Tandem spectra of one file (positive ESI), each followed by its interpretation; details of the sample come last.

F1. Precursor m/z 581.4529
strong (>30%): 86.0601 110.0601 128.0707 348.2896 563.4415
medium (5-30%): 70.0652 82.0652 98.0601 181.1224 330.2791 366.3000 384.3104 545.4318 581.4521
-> Ion formula C33H61N2O6+; adduct and structure open. Confidence 0.99. Retention time: 416 s.
Peak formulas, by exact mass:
  70.0652: C4H8N+
  82.0652: C5H8N+
  86.0601: C4H8NO+
  98.0601: C5H8NO+
  110.0601: C6H8NO+
  128.0707: C6H10NO2+
  181.1224: C11H17O2+
  330.2791: C22H36NO+
  348.2896: C22H38NO2+
  366.3000: C22H40NO3+
  384.3104: C22H42NO4+
  545.4318: C33H57N2O4+ (2 H2O lost)
  563.4415: C33H59N2O5+ (H2O lost)
  581.4521: C33H61N2O6+ (precursor)

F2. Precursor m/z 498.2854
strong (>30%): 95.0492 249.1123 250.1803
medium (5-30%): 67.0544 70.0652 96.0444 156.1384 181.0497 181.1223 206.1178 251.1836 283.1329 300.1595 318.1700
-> Tentative composition C29H40NO6+. Confidence 0.90. Retention time: 415 s.
Peak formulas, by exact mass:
  67.0544: C5H7+
  70.0652: C4H8N+
  95.0492: C6H7O+
  96.0444: C5H6NO+
  156.1384: C9H18NO+
  181.0497: C9H9O4+
  181.1223: C11H17O2+
  206.1178: C12H16NO2+
  249.1123: C14H17O4+
  250.1803: C15H24NO2+
  283.1329: C18H19O3+
  300.1595: C18H22NO3+
  318.1700: C18H24NO4+

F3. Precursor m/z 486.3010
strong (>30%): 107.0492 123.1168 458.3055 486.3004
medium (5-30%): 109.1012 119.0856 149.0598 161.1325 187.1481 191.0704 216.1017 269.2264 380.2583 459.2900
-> Tentative composition C32H40NO3+. Confidence 0.59. Retention time: 416 s.
Peak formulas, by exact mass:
  107.0492: C7H7O+
  109.1012: C8H13+
  119.0856: C9H11+
  123.1168: C9H15+
  149.0598: C9H9O2+
  161.1325: C12H17+
  187.1481: C14H19+
  191.0704: C11H11O3+
  216.1017: C13H14NO2+
  269.2264: C20H29+
  380.2583: C25H34NO2+
  458.3055: C31H40NO2+ (CO lost)
  459.2900: C31H39O3+ (HCN lost)
  486.3004: C32H40NO3+ (precursor)

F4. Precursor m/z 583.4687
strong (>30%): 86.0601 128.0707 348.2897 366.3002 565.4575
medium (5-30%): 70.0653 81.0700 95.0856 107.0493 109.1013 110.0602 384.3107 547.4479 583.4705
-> Tentative composition C33H63N2O6+. Confidence 0.68. Retention time: 412 s.
Peak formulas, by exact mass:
  70.0653: C4H8N+
  81.0700: C6H9+
  86.0601: C4H8NO+
  95.0856: C7H11+
  107.0493: C7H7O+
  109.1013: C8H13+
  110.0602: C6H8NO+
  128.0707: C6H10NO2+
  348.2897: C22H38NO2+
  366.3002: C22H40NO3+
  384.3107: C22H42NO4+
  547.4479: C33H59N2O4+ (2 H2O lost)
  565.4575: C33H61N2O5+ (H2O lost)
  583.4705: C33H63N2O6+ (precursor)

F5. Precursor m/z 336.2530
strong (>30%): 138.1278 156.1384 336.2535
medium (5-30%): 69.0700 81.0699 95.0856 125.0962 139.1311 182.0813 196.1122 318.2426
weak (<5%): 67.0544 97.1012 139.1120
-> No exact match. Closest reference: 1-[2-(hydroxymethyl)pyrrolidin-1-yl]-2-methyldec-8-ene-1,3-dione, CC=CCCCCC(=O)C(C)C(=O)N1CCCC1CO ([M+H]+ 282.2064), shifted by +54.0470 (+C4H6). 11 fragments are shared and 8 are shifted. So [M+H]+ of C20H33NO3. Treat the relationship as a lead only. Retention time: 407 s.
Peak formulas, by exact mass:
  67.0544: C5H7+
  69.0700: C5H9+
  81.0699: C6H9+
  95.0856: C7H11+
  97.1012: C7H13+
  125.0962: C8H13O+
  138.1278: C9H16N+
  139.1120: C9H15O+
  156.1384: C9H18NO+
  318.2426: C20H32NO2+ (H2O lost)
  336.2535: C20H34NO3+ (precursor)

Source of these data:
Organism listed for the study: Alternaria
Acquired on: Q Exactive
Preparation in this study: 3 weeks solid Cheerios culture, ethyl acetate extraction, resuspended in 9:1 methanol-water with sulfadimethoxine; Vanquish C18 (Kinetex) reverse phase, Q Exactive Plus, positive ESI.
Time: 3 weeks
Extract: ethyl acetate
Method: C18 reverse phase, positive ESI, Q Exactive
Material: fungal culture extract
Project: Chemical and Genetic Fungal Diversity
